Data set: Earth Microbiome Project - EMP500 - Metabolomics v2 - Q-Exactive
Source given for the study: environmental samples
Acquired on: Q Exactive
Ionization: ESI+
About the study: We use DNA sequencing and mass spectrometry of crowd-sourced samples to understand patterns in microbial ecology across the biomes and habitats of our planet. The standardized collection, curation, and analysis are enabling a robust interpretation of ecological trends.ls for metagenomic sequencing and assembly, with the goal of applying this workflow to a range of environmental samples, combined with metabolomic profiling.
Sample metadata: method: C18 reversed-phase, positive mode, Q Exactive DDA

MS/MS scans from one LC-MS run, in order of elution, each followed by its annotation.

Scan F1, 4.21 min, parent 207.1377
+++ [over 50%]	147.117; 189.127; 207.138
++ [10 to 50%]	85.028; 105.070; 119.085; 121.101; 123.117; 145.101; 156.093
C13H19O2+; most likely C13H18O2 as [M+H]+. No structure assigned. Estimated probability 0.77.
Annotated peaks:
85.028: C4H5O2+
105.070: C8H9+
119.085: C9H11+ (loss of C4H8O2)
121.101: C9H13+ (loss of C4H6O2)
123.117: C9H15+ (loss of C4H4O2)
145.101: C11H13+ (loss of C2H6O2)
147.117: C11H15+ (loss of C2H4O2)
156.093: C12H12+•
189.127: C13H17O+ (loss of H2O)
207.138: C13H19O2+ (precursor)
Possible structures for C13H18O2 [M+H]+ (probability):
CC1=CCC2(O1)C(C)=CC(=O)CC2(C)C 5%
4-Oxo-b-ionone, CC(=O)C=CC1=C(C)C(=O)CCC1(C)C 5%
3,5,5-trimethyl-4-[(E)-3-oxobut-1-enyl]cyclohex-2-en-1-one, CC(=O)C=CC1C(C)=CC(=O)CC1(C)C 5%
C=C1C=CCC(C)(C)C1(O)C=CC(C)=O 3%
other 82%

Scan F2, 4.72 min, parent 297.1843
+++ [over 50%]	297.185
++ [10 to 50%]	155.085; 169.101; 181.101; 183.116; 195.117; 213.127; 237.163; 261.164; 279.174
The ion is C20H25O2+. Estimated probability 1.00.
Annotated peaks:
155.085: C12H11+
169.101: C13H13+
181.101: C14H13+
183.116: C14H15+
195.117: C15H15+
213.127: C15H17O+ (loss of C5H8O)
237.163: C18H21+ (loss of C2H4O2)
261.164: C20H21+ (loss of 2 H2O)
279.174: C20H23O+ (loss of H2O)
297.185: C20H25O2+ (precursor)

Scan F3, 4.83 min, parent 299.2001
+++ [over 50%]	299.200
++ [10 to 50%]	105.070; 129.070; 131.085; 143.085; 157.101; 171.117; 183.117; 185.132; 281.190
The ion is C20H27O2+. Estimated probability 1.00.
Annotated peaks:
105.070: C8H9+
129.070: C10H9+
131.085: C10H11+
143.085: C11H11+
157.101: C12H13+
171.117: C13H15+
183.117: C14H15+
185.132: C14H17+
281.190: C20H25O+ (loss of H2O)
299.200: C20H27O2+ (precursor)

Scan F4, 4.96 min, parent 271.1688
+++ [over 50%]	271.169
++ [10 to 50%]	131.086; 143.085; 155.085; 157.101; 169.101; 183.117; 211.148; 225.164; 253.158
The ion is C18H23O2+. Estimated probability 1.00.
Annotated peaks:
131.086: C10H11+
143.085: C11H11+
155.085: C12H11+
157.101: C12H13+
169.101: C13H13+
183.117: C14H15+ (loss of C4H8O2)
211.148: C16H19+ (loss of C2H4O2)
225.164: C17H21+ (loss of CH2O2)
253.158: C18H21O+ (loss of H2O)
271.169: C18H23O2+ (precursor)

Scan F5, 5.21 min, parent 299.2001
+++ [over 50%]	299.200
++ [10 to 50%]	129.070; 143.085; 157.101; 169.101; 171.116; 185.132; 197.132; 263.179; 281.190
The ion is C20H27O2+. Estimated probability 1.00.
Annotated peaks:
129.070: C10H9+
143.085: C11H11+
157.101: C12H13+
169.101: C13H13+
171.116: C13H15+
185.132: C14H17+
197.132: C15H17+
263.179: C20H23+ (loss of 2 H2O)
281.190: C20H25O+ (loss of H2O)
299.200: C20H27O2+ (precursor)

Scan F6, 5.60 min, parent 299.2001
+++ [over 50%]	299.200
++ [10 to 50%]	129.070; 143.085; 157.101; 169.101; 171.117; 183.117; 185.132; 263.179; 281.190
The ion is C20H27O2+. Estimated probability 1.00.
Annotated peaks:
129.070: C10H9+
143.085: C11H11+
157.101: C12H13+
169.101: C13H13+
171.117: C13H15+
183.117: C14H15+
185.132: C14H17+
263.179: C20H23+ (loss of 2 H2O)
281.190: C20H25O+ (loss of H2O)
299.200: C20H27O2+ (precursor)

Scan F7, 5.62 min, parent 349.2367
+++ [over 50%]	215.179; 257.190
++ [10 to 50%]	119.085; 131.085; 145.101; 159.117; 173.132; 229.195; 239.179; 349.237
The ion is C21H33O4+. Estimated probability 1.00.
Annotated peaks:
119.085: C9H11+
131.085: C10H11+
145.101: C11H13+
159.117: C12H15+
173.132: C13H17+
215.179: C16H23+
229.195: C17H25+
239.179: C18H23+
257.190: C18H25O+ (loss of C3H8O3)
349.237: C21H33O4+ (precursor)

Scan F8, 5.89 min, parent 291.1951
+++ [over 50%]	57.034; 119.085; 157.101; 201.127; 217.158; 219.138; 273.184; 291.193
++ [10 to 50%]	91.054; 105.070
Unknown.

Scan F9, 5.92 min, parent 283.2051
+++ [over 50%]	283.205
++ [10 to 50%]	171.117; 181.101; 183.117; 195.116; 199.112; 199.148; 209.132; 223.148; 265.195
The ion is C20H27O+. Estimated probability 1.00.
Annotated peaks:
171.117: C13H15+
181.101: C14H13+
183.117: C14H15+
195.116: C15H15+ (loss of C5H12O)
199.112: C14H15O+ (loss of C6H12)
199.148: C15H19+ (loss of C5H8O)
209.132: C16H17+ (loss of C4H10O)
223.148: C17H19+ (loss of C3H8O)
265.195: C20H25+ (loss of H2O)
283.205: C20H27O+ (precursor)

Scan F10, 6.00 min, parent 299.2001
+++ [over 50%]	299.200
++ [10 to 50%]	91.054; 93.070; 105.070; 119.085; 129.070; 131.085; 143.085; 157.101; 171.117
The ion is C20H27O2+. Estimated probability 1.00.
Annotated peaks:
91.054: C7H7+
93.070: C7H9+
105.070: C8H9+
119.085: C9H11+
129.070: C10H9+
131.085: C10H11+
143.085: C11H11+
157.101: C12H13+
171.117: C13H15+
299.200: C20H27O2+ (precursor)

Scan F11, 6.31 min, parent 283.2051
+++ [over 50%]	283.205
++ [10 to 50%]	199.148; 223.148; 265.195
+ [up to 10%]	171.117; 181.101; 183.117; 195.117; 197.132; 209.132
The ion is C20H27O+. Estimated probability 1.00.
Annotated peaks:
171.117: C13H15+
181.101: C14H13+
183.117: C14H15+
195.117: C15H15+ (loss of C5H12O)
197.132: C15H17+ (loss of C5H10O)
199.148: C15H19+ (loss of C5H8O)
209.132: C16H17+ (loss of C4H10O)
223.148: C17H19+ (loss of C3H8O)
265.195: C20H25+ (loss of H2O)
283.205: C20H27O+ (precursor)

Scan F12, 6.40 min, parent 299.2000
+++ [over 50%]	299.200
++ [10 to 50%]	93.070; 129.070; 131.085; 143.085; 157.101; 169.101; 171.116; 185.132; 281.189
The ion is C20H27O2+. Estimated probability 1.00.
Annotated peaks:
93.070: C7H9+
129.070: C10H9+
131.085: C10H11+
143.085: C11H11+
157.101: C12H13+
169.101: C13H13+
171.116: C13H15+
185.132: C14H17+
281.189: C20H25O+ (loss of H2O)
299.200: C20H27O2+ (precursor)

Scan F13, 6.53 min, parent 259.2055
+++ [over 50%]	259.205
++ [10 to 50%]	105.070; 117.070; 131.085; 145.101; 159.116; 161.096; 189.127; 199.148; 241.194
The ion is C18H27O+. Estimated probability 1.00.
Annotated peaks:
105.070: C8H9+
117.070: C9H9+
131.085: C10H11+
145.101: C11H13+
159.116: C12H15+
161.096: C11H13O+ (loss of C7H14)
189.127: C13H17O+ (loss of C5H10)
199.148: C15H19+ (loss of C3H8O)
241.194: C18H25+ (loss of H2O)
259.205: C18H27O+ (precursor)

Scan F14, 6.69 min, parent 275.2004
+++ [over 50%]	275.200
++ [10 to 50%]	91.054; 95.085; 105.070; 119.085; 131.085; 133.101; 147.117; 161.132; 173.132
The ion is C18H27O2+. Estimated probability 1.00.
Annotated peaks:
91.054: C7H7+
95.085: C7H11+
105.070: C8H9+
119.085: C9H11+
131.085: C10H11+
133.101: C10H13+
147.117: C11H15+
161.132: C12H17+
173.132: C13H17+
275.200: C18H27O2+ (precursor)

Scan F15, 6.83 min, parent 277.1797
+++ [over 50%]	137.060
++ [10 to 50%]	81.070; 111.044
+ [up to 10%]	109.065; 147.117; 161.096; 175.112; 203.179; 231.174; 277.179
The ion is C17H25O3+. Estimated probability 1.00.
Annotated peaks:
81.070: C6H9+
109.065: C7H9O+
111.044: C6H7O2+
137.060: C8H9O2+
147.117: C11H15+
161.096: C11H13O+
175.112: C12H15O+
203.179: C15H23+ (loss of C2H2O3)
231.174: C16H23O+ (loss of CH2O2)
277.179: C17H25O3+ (precursor)

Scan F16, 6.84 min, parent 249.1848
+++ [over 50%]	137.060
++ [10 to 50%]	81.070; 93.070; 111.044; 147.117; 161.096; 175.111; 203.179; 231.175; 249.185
The ion is C16H25O2+. Estimated probability 0.99.
Annotated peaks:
81.070: C6H9+
93.070: C7H9+
111.044: C6H7O2+
137.060: C8H9O2+
147.117: C11H15+
161.096: C11H13O+ (loss of C5H12O)
175.111: C12H15O+ (loss of C4H10O)
203.179: C15H23+ (loss of CH2O2)
231.175: C16H23O+ (loss of H2O)
249.185: C16H25O2+ (precursor)

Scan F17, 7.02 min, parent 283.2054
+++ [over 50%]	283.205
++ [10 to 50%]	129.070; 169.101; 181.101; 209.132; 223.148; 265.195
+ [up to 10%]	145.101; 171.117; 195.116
The ion is C20H27O+. Estimated probability 0.99.
Annotated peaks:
129.070: C10H9+
145.101: C11H13+
169.101: C13H13+
171.117: C13H15+
181.101: C14H13+
195.116: C15H15+ (loss of C5H12O)
209.132: C16H17+ (loss of C4H10O)
223.148: C17H19+ (loss of C3H8O)
265.195: C20H25+ (loss of H2O)
283.205: C20H27O+ (precursor)

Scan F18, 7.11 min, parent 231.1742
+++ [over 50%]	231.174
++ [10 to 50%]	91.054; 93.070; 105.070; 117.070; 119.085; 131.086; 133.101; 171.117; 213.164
The ion is C16H23O+. Estimated probability 1.00.
Annotated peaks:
91.054: C7H7+
93.070: C7H9+
105.070: C8H9+
117.070: C9H9+
119.085: C9H11+
131.086: C10H11+
133.101: C10H13+ (loss of C6H10O)
171.117: C13H15+ (loss of C3H8O)
213.164: C16H21+ (loss of H2O)
231.174: C16H23O+ (precursor)

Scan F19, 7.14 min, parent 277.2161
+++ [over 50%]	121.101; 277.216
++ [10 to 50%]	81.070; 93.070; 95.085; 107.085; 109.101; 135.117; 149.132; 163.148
The ion is C18H29O2+. Estimated probability 1.00.
Annotated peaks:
81.070: C6H9+
93.070: C7H9+
95.085: C7H11+
107.085: C8H11+
109.101: C8H13+
121.101: C9H13+
135.117: C10H15+
149.132: C11H17+
163.148: C12H19+
277.216: C18H29O2+ (precursor)

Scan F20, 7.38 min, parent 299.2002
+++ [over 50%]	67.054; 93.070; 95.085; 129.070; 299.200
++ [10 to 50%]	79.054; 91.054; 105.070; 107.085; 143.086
The ion is C20H27O2+. Estimated probability 1.00.
Annotated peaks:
67.054: C5H7+
79.054: C6H7+
91.054: C7H7+
93.070: C7H9+
95.085: C7H11+
105.070: C8H9+
107.085: C8H11+
129.070: C10H9+
143.086: C11H11+
299.200: C20H27O2+ (precursor)

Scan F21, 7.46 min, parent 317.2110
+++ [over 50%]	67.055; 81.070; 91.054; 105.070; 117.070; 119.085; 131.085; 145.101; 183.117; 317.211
Ion formula probably C20H29O3+. Estimated probability 0.81.
Annotated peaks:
67.055: C5H7+
81.070: C6H9+
91.054: C7H7+
105.070: C8H9+
117.070: C9H9+
119.085: C9H11+
131.085: C10H11+
145.101: C11H13+
183.117: C14H15+
317.211: C20H29O3+ (precursor)

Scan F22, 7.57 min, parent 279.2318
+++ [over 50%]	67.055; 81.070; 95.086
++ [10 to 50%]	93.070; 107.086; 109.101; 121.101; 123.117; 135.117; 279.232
The ion is C18H31O2+. Likely class: Fatty Acyls. Estimated probability 1.00.
Annotated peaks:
67.055: C5H7+
81.070: C6H9+
93.070: C7H9+
95.086: C7H11+
107.086: C8H11+
109.101: C8H13+
121.101: C9H13+
123.117: C9H15+
135.117: C10H15+
279.232: C18H31O2+ (precursor)

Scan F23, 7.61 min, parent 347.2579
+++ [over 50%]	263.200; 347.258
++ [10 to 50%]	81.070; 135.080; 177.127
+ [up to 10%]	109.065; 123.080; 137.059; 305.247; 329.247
The ion is C22H35O3+. Estimated probability 0.95.
Annotated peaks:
81.070: C6H9+
109.065: C7H9O+
123.080: C8H11O+
135.080: C9H11O+
137.059: C8H9O2+
177.127: C12H17O+
263.200: C17H27O2+ (loss of C5H8O)
305.247: C20H33O2+ (loss of C2H2O)
329.247: C22H33O2+ (loss of H2O)
347.258: C22H35O3+ (precursor)

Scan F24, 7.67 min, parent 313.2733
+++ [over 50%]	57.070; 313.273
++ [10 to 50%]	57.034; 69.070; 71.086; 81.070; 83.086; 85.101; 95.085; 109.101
The ion is C19H37O3+. Estimated probability 1.00.
Annotated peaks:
57.034: C3H5O+
57.070: C4H9+
69.070: C5H9+
71.086: C5H11+
81.070: C6H9+
83.086: C6H11+
85.101: C6H13+
95.085: C7H11+
109.101: C8H13+
313.273: C19H37O3+ (precursor)

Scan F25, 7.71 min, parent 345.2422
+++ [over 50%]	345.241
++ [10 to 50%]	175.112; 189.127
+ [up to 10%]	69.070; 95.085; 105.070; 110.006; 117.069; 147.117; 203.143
The ion is C22H33O3+. Estimated probability 0.99.
Annotated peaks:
69.070: C5H9+
95.085: C7H11+
105.070: C8H9+
117.069: C9H9+
147.117: C11H15+
175.112: C12H15O+
189.127: C13H17O+
203.143: C14H19O+
345.241: C22H33O3+ (precursor)

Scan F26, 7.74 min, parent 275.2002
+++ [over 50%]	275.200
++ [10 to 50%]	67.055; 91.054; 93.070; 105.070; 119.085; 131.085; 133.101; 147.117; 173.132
The ion is C18H27O2+. Estimated probability 1.00.
Annotated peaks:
67.055: C5H7+
91.054: C7H7+
93.070: C7H9+
105.070: C8H9+
119.085: C9H11+
131.085: C10H11+
133.101: C10H13+
147.117: C11H15+
173.132: C13H17+
275.200: C18H27O2+ (precursor)

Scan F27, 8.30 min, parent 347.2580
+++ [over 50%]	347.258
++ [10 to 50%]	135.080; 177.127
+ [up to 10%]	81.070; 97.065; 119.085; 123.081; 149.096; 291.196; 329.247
The ion is C22H35O3+. Estimated probability 0.99.
Annotated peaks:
81.070: C6H9+
97.065: C6H9O+
119.085: C9H11+
123.081: C8H11O+
135.080: C9H11O+
149.096: C10H13O+
177.127: C12H17O+
291.196: C18H27O3+ (loss of C4H8)
329.247: C22H33O2+ (loss of H2O)
347.258: C22H35O3+ (precursor)

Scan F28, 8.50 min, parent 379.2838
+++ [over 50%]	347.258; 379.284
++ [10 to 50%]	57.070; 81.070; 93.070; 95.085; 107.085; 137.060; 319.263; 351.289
The ion is C23H39O4+. Estimated probability 0.99.
Annotated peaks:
57.070: C4H9+
81.070: C6H9+
93.070: C7H9+
95.085: C7H11+
107.085: C8H11+
137.060: C8H9O2+
319.263: C21H35O2+ (loss of C2H4O2)
347.258: C22H35O3+ (loss of CH4O)
351.289: C22H39O3+ (loss of CO)
379.284: C23H39O4+ (precursor)
